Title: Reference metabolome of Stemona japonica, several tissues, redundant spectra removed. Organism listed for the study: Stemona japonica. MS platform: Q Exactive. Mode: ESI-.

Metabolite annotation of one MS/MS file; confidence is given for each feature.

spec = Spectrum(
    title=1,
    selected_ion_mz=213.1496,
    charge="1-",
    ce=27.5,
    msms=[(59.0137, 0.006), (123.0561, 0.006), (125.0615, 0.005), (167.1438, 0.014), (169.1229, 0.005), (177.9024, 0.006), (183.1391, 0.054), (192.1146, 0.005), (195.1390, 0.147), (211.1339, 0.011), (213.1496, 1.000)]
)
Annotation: The ion is C12H21O3-.
Peaks: 213.1496 = precursor; 195.1390 = C12H19O2- loss of H2O; 183.1391 = C11H19O2- loss of CH2O; 167.1438 = C11H19O- loss of CH2O2; 59.0137 = C2H3O2- loss of C10H18O

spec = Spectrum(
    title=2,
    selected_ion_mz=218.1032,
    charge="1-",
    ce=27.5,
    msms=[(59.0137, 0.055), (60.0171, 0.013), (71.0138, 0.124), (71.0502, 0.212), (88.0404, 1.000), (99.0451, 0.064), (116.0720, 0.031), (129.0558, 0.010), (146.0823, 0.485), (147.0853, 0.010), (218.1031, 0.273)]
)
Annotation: Neutral formula C9H17NO5 ([M-H]-); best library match pantothenic acid, SMILES CC(C)(CO)C(O)C(=O)NCCC(=O)O.
Peaks: 218.1031 = precursor; 146.0823 = C6H12NO3- (*NC(=O)C(O)C(C)(C)CO); 129.0558 = C6H9O3- (*C(=O)C(O)C(C)(C)CO); 116.0720 = C5H10NO2- loss of C4H6O3; 99.0451 = C5H7O2- loss of C4H9NO3; 88.0404 = C3H6NO2- loss of C6H10O3; 71.0502 = C4H7O- (*C(C)(C)CO); 71.0138 = C3H3O2- loss of C6H13NO3; 59.0137 = C2H3O2- acetate or sugar cross-ring ion

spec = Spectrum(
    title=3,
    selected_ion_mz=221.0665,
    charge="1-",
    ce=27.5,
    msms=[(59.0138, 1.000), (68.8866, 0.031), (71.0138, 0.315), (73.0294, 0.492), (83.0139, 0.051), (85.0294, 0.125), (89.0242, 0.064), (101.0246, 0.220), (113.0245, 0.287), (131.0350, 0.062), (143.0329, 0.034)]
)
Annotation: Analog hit: Rhamnose | CC(O)C(O)C(O)C(O)C=O | [M+HCOO]- | delta +12.0000 | +C. Formula C7H12O5, [M+HCOO]-. The link is tentative.
Peaks: 131.0350 = C5H7O4- loss of C3H6O3; 113.0245 = C5H5O3- loss of C3H8O4; 101.0246 = C4H5O3- loss of C4H8O4; 89.0242 = C3H5O3- loss of C5H8O4; 85.0294 = C4H5O2- loss of C4H8O5; 83.0139 = C4H3O2- loss of C4H10O5; 73.0294 = C3H5O2- loss of C5H8O5; 71.0138 = C3H3O2- loss of C5H10O5; 59.0138 = C2H3O2- loss of C6H10O5

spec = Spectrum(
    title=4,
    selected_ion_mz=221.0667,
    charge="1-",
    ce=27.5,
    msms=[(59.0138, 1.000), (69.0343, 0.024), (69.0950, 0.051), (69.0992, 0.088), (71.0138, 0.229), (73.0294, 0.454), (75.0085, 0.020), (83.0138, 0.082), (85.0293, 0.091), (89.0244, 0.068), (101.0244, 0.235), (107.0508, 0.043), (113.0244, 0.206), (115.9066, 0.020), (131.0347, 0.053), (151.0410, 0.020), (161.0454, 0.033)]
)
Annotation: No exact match. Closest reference: Rhamnose, CC(O)C(O)C(O)C(O)C=O ([M+HCOO]- 209.0667), shifted by +12.0000 (+C). So [M+HCOO]- of C7H12O5. The formula is firmer than the structure.
Peaks: 131.0347 = C5H7O4- loss of C3H6O3; 113.0244 = C5H5O3- loss of C3H8O4; 101.0244 = C4H5O3- loss of C4H8O4; 89.0244 = C3H5O3- loss of C5H8O4; 85.0293 = C4H5O2- loss of C4H8O5; 83.0138 = C4H3O2- loss of C4H10O5; 73.0294 = C3H5O2- loss of C5H8O5; 71.0138 = C3H3O2- loss of C5H10O5; 59.0138 = C2H3O2- loss of C6H10O5

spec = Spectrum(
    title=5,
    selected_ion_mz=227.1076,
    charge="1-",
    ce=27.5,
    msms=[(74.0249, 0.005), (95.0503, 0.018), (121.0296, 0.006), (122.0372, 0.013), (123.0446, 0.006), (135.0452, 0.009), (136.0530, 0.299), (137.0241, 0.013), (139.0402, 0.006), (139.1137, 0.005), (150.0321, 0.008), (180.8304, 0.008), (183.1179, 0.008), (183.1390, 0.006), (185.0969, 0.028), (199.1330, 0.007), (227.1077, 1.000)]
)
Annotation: The ion is C15H15O2-. Likely class: Stilbenes.
Peaks: 227.1077 = precursor; 185.0969 = C13H13O- loss of C2H2O; 136.0530 = C8H8O2-•; 95.0503 = C6H7O- loss of C9H8O

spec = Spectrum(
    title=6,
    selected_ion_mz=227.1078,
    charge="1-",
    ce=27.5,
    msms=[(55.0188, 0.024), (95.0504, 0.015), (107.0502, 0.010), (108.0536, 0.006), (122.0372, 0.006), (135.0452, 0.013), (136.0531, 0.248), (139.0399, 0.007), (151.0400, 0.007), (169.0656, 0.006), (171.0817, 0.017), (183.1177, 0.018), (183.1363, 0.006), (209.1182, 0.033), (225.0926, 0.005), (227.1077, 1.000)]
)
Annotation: The ion is C15H15O2-. Likely class: Stilbenes.
Peaks: 227.1077 = precursor; 183.1177 = C14H15- loss of CO2; 171.0817 = C12H11O- loss of C3H4O; 136.0531 = C8H8O2-•; 135.0452 = C8H7O2- loss of C7H8; 107.0502 = C7H7O- loss of C8H8O; 95.0504 = C6H7O- loss of C9H8O; 55.0188 = C3H3O- loss of C12H12O

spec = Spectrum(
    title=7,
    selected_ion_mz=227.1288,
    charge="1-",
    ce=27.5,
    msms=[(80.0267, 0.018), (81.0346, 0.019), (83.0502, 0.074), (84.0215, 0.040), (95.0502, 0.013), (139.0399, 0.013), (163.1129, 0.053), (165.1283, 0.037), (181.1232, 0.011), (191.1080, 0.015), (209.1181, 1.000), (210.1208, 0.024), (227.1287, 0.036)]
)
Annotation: The ion is C12H19O4-.
Peaks: 227.1287 = precursor; 209.1181 = C12H17O3- loss of H2O; 163.1129 = C11H15O- loss of CH2O2 + H2O; 83.0502 = C5H7O- loss of C7H12O3

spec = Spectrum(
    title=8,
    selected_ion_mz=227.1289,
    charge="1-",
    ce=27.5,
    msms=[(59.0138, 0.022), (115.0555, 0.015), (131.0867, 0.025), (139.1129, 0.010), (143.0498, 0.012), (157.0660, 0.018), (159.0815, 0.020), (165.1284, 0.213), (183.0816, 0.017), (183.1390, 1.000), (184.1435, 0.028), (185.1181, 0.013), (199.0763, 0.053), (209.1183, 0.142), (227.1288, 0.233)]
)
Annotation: The ion is C12H19O4-.
Peaks: 227.1288 = precursor; 209.1183 = C12H17O3- loss of H2O; 183.1390 = C11H19O2- loss of CO2; 165.1284 = C11H17O- loss of CH2O3

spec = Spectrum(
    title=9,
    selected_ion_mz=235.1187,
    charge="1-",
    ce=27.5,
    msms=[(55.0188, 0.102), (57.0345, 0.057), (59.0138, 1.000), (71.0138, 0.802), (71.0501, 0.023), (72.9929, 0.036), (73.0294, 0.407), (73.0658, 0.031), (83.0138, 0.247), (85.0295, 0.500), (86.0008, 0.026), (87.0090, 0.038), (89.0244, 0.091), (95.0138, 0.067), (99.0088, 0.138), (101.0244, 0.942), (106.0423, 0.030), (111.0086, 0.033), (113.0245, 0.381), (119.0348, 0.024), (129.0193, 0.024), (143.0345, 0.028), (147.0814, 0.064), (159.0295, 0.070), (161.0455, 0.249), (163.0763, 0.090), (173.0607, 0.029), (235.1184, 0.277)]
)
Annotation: Ion C10H19O6-, likely [M-H]- of C10H20O6; structure open.
Candidates for C10H20O6 [M-H]-, with the chance of each: 2-(hydroxymethyl)-6-(2-methylpropoxy)oxane-3,4,5-triol, CC(C)COC1OC(CO)C(O)C(O)C1O: 8%; Butyl-a-glucopyranoside, CCCCOC1OC(CO)C(O)C(O)C1O: 5%; 2,5-bis(hydroxymethyl)-2-(2-methylpropoxy)oxolane-3,4-diol, CC(C)COC1(CO)OC(CO)C(O)C1O: 3%; other: 84%
Peaks: 235.1184 = precursor; 163.0763 = C10H11O2- loss of H8O4; 161.0455 = C6H9O5- loss of C4H10O; 113.0245 = C5H5O3- loss of C5H14O3; 101.0244 = C4H5O3- loss of C6H14O3; 99.0088 = C4H3O3- loss of C6H16O3; 95.0138 = C5H3O2- loss of C5H16O4; 89.0244 = C3H5O3- loss of C7H14O3; 85.0295 = C4H5O2- loss of C6H14O4; 83.0138 = C4H3O2- loss of C6H16O4; 73.0294 = C3H5O2- loss of C7H14O4; 71.0138 = C3H3O2- loss of C7H16O4; 59.0138 = C2H3O2- loss of C8H16O4; 57.0345 = C3H5O- loss of C7H14O5; 55.0188 = C3H3O- loss of C7H16O5

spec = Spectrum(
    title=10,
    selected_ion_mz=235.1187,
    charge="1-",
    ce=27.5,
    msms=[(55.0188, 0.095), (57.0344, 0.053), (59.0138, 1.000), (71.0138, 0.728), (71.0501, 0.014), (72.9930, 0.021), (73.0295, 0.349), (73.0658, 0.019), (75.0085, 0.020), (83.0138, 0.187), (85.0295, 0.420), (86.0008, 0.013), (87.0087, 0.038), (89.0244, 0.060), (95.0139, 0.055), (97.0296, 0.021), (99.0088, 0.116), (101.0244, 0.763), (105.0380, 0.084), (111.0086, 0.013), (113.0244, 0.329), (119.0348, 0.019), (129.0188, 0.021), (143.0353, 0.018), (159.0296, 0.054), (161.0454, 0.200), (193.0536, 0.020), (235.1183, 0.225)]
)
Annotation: Ion C10H19O6-, likely [M-H]- of C10H20O6; structure open. Likely class: Organooxygen compounds.
Candidates for C10H20O6 [M-H]-, with the chance of each: 2-(hydroxymethyl)-6-(2-methylpropoxy)oxane-3,4,5-triol, CC(C)COC1OC(CO)C(O)C(O)C1O: 8%; Butyl-a-glucopyranoside, CCCCOC1OC(CO)C(O)C(O)C1O: 5%; 2,5-bis(hydroxymethyl)-2-(2-methylpropoxy)oxolane-3,4-diol, CC(C)COC1(CO)OC(CO)C(O)C1O: 3%; other: 84%
Peaks: 235.1183 = precursor; 161.0454 = C6H9O5- loss of C4H10O; 113.0244 = C5H5O3- loss of C5H14O3; 101.0244 = C4H5O3- loss of C6H14O3; 99.0088 = C4H3O3- loss of C6H16O3; 95.0139 = C5H3O2- loss of C5H16O4; 89.0244 = C3H5O3- loss of C7H14O3; 85.0295 = C4H5O2- loss of C6H14O4; 83.0138 = C4H3O2- loss of C6H16O4; 73.0295 = C3H5O2- loss of C7H14O4; 71.0138 = C3H3O2- loss of C7H16O4; 59.0138 = C2H3O2- loss of C8H16O4; 57.0344 = C3H5O- loss of C7H14O5; 55.0188 = C3H3O- loss of C7H16O5

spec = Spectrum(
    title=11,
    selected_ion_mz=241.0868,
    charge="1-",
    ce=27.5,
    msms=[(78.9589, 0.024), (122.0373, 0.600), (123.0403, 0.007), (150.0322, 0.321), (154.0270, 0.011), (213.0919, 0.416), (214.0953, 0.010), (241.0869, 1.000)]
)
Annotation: The ion is C15H13O3-. Likely class: Stilbenes.
Peaks: 241.0869 = precursor; 213.0919 = C14H13O2- loss of CO; 150.0322 = C8H6O3-•; 122.0373 = C7H6O2-•

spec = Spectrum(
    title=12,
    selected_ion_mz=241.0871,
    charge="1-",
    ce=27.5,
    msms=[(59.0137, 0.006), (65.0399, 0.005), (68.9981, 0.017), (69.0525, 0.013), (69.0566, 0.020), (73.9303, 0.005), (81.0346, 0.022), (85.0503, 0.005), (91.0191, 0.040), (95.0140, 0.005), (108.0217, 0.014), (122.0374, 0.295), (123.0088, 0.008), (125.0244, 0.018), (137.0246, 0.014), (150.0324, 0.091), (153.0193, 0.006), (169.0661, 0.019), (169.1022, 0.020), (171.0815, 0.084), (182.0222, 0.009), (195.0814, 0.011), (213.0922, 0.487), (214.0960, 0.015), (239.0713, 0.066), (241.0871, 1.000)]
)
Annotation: The ion is C15H13O3-. Likely class: Stilbenes.
Peaks: 241.0871 = precursor; 213.0922 = C14H13O2- loss of CO; 171.0815 = C12H11O- loss of C3H2O2; 169.1022 = C13H13- loss of C2O3; 150.0324 = C8H6O3-•; 122.0374 = C7H6O2-•; 81.0346 = C5H5O- loss of C10H8O2

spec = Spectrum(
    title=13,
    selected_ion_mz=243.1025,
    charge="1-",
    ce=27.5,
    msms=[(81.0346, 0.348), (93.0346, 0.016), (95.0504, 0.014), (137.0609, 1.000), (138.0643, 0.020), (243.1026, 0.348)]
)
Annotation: Ion C15H15O3-, likely [M-H]- of C15H16O3; structure open.
Candidates for C15H16O3 [M-H]-, with the chance of each: Batatasin IV, COc1cc(O)cc(CCc2ccccc2O)c1: 20%; COc1cc(O)cc(CCc2ccc(O)cc2)c1: 6%; other: 74%
Peaks: 243.1026 = precursor; 137.0609 = C8H9O2- loss of C7H6O; 81.0346 = C5H5O- loss of C10H10O2

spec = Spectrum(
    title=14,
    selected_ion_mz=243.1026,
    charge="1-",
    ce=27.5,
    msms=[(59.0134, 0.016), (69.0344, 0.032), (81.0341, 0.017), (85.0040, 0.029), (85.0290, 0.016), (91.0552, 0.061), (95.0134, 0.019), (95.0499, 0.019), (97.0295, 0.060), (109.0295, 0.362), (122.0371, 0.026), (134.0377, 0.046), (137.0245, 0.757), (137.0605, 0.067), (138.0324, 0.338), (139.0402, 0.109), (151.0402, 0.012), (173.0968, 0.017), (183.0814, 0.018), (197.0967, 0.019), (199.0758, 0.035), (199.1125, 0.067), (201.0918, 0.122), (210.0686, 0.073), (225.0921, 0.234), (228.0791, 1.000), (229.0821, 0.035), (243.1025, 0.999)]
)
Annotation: Ion C15H15O3-, likely [M-H]- of C15H16O3; structure open.
Peaks: 243.1025 = precursor; 228.0791 = C14H12O3-•; 225.0921 = C15H13O2- loss of H2O; 201.0918 = C13H13O2- loss of C2H2O; 199.1125 = C14H15O- loss of CO2; 139.0402 = C7H7O3- loss of C8H8; 138.0324 = C7H6O3-•; 137.0605 = C8H9O2- loss of C7H6O; 137.0245 = C7H5O3- loss of C8H10; 109.0295 = C6H5O2- loss of C9H10O; 97.0295 = C5H5O2- loss of C10H10O; 91.0552 = C7H7- loss of C8H8O3

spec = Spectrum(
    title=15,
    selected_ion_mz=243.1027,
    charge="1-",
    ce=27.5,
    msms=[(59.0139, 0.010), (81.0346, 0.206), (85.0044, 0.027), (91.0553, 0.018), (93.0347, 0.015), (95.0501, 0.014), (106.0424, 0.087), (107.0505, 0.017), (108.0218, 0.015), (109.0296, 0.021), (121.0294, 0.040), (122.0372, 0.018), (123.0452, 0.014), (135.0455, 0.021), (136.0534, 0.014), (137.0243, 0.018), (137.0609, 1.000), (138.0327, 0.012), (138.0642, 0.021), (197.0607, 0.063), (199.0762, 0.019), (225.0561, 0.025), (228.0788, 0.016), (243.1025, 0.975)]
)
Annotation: Ion C15H15O3-, likely [M-H]- of C15H16O3; structure open.
Candidates for C15H16O3 [M-H]-, with the chance of each: Batatasin IV, COc1cc(O)cc(CCc2ccccc2O)c1: 20%; COc1cc(O)cc(CCc2ccc(O)cc2)c1: 6%; other: 74%
Peaks: 243.1025 = precursor; 197.0607 = C13H9O2- loss of C2H6O; 137.0609 = C8H9O2- loss of C7H6O; 121.0294 = C7H5O2- loss of C8H10O; 81.0346 = C5H5O- loss of C10H10O2

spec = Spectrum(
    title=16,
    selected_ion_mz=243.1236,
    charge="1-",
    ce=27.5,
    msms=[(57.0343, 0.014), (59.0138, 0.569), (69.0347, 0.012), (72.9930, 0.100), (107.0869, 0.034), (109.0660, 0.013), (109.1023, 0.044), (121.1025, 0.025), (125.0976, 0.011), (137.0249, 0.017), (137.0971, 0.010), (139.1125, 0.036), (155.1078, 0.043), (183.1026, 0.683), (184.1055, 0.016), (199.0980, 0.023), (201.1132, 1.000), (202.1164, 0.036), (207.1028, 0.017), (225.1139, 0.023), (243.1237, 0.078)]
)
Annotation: The ion is C12H19O5-.
Peaks: 243.1237 = precursor; 201.1132 = C10H17O4- loss of C2H2O; 183.1026 = C10H15O3- loss of C2H4O2; 155.1078 = C9H15O2- loss of C3H4O3; 109.1023 = C8H13- loss of C4H6O5; 72.9930 = C2HO3- loss of C10H18O2; 59.0138 = C2H3O2- loss of C10H16O3

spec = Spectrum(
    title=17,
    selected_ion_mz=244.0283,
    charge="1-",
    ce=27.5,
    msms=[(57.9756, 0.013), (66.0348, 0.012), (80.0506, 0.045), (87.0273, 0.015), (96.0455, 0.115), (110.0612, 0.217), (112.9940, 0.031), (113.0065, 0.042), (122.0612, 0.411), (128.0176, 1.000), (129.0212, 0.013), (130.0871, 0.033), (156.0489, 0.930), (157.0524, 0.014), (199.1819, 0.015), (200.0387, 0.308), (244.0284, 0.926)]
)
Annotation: Ion C9H10NO5S-, likely [M-H]- of C9H11NO5S; structure open.
Candidates for C9H11NO5S [M-H]-, with the chance of each: O=C(O)C1CC(=O)N2C(C1)SCC2C(=O)O: 7%; Cc1sc(=O)n(C(CC(=O)O)C(=O)O)c1C (in silico): 6%; other: 87%
Peaks: 244.0284 = precursor; 200.0387 = C8H10NO3S- loss of CO2; 156.0489 = C7H10NOS- loss of C2O4; 128.0176 = C5H6NOS- loss of C4H4O4; 122.0612 = C7H8NO- loss of C2H2O4S; 113.0065 = C5H5OS- loss of C4H5NO4; 110.0612 = C6H8NO- loss of C3H2O4S; 96.0455 = C5H6NO- loss of C4H4O4S; 80.0506 = C5H6N- loss of C4H4O5S

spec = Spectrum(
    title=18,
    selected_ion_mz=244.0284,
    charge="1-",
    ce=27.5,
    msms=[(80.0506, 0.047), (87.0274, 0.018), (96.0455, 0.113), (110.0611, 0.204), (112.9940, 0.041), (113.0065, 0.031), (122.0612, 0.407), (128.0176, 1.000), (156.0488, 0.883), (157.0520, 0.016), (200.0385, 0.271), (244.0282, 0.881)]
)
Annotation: Ion C9H10NO5S-, likely [M-H]- of C9H11NO5S; structure open. Likely class: Carboxylic acids and derivatives.
Candidates for C9H11NO5S [M-H]-, with the chance of each: O=C(O)C1CC(=O)N2C(C1)SCC2C(=O)O: 7%; Cc1sc(=O)n(C(CC(=O)O)C(=O)O)c1C (in silico): 6%; other: 87%
Peaks: 244.0282 = precursor; 200.0385 = C8H10NO3S- loss of CO2; 156.0488 = C7H10NOS- loss of C2O4; 128.0176 = C5H6NOS- loss of C4H4O4; 122.0612 = C7H8NO- loss of C2H2O4S; 110.0611 = C6H8NO- loss of C3H2O4S; 96.0455 = C5H6NO- loss of C4H4O4S; 80.0506 = C5H6N- loss of C4H4O5S

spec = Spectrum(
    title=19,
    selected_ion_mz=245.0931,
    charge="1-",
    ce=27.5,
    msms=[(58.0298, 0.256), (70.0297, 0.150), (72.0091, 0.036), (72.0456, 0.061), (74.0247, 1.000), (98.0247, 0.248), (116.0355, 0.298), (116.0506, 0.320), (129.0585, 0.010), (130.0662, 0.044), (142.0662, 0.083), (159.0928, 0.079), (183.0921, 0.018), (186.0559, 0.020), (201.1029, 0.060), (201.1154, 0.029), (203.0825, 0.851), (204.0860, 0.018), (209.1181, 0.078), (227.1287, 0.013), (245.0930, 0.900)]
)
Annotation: [M-H]- of N-Acetyltryptophan (C13H14N2O3); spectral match. CC(=O)NC(Cc1c[nH]c2ccccc12)C(=O)O.
Peaks: 245.0930 = precursor; 203.0825 = C11H11N2O2- loss of C2H2O; 201.1029 = C12H13N2O- loss of CO2; 186.0559 = C11H8NO2- (*C(Cc1c[nH]c2ccccc12)C(=O)O); 159.0928 = C10H11N2- loss of C3H2O3; 142.0662 = C10H8N- loss of C3H5NO3; 130.0662 = C9H8N- (*Cc1c[nH]c2ccccc12); 116.0506 = C8H6N- (*c1c[nH]c2ccccc12); 116.0355 = C4H6NO3- (*C(NC(C)=O)C(=O)O); 98.0247 = C4H4NO2- loss of C9H9NO; 74.0247 = C2H4NO2- glycinate; 72.0456 = C3H6NO- loss of C10H7NO2; 72.0091 = C2H2NO2- loss of C11H11NO; 70.0297 = C3H4NO- loss of C10H9NO2; 58.0298 = C2H4NO- loss of C11H9NO2

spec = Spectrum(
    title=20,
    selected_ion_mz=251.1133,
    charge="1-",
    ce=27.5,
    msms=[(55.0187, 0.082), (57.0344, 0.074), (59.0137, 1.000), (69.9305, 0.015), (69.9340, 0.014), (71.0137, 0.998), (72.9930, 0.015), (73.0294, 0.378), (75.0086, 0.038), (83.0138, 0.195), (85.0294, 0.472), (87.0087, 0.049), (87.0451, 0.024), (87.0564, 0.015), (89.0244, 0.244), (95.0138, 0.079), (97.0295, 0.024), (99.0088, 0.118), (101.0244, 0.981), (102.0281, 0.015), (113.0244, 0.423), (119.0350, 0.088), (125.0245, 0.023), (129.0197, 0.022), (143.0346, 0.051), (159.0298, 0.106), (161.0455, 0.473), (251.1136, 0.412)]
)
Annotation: The ion is C10H19O7-.
Peaks: 251.1136 = precursor; 161.0455 = C6H9O5- loss of C4H10O2; 119.0350 = C4H7O4- loss of C6H12O3; 113.0244 = C5H5O3- loss of C5H14O4; 101.0244 = C4H5O3- loss of C6H14O4; 99.0088 = C4H3O3- loss of C6H16O4; 95.0138 = C5H3O2- loss of C5H16O5; 89.0244 = C3H5O3- loss of C7H14O4; 87.0087 = C3H3O3- loss of C7H16O4; 85.0294 = C4H5O2- loss of C6H14O5; 83.0138 = C4H3O2- loss of C6H16O5; 73.0294 = C3H5O2- loss of C7H14O5; 71.0137 = C3H3O2- loss of C7H16O5; 59.0137 = C2H3O2- loss of C8H16O5; 57.0344 = C3H5O- loss of C7H14O6; 55.0187 = C3H3O- loss of C7H16O6
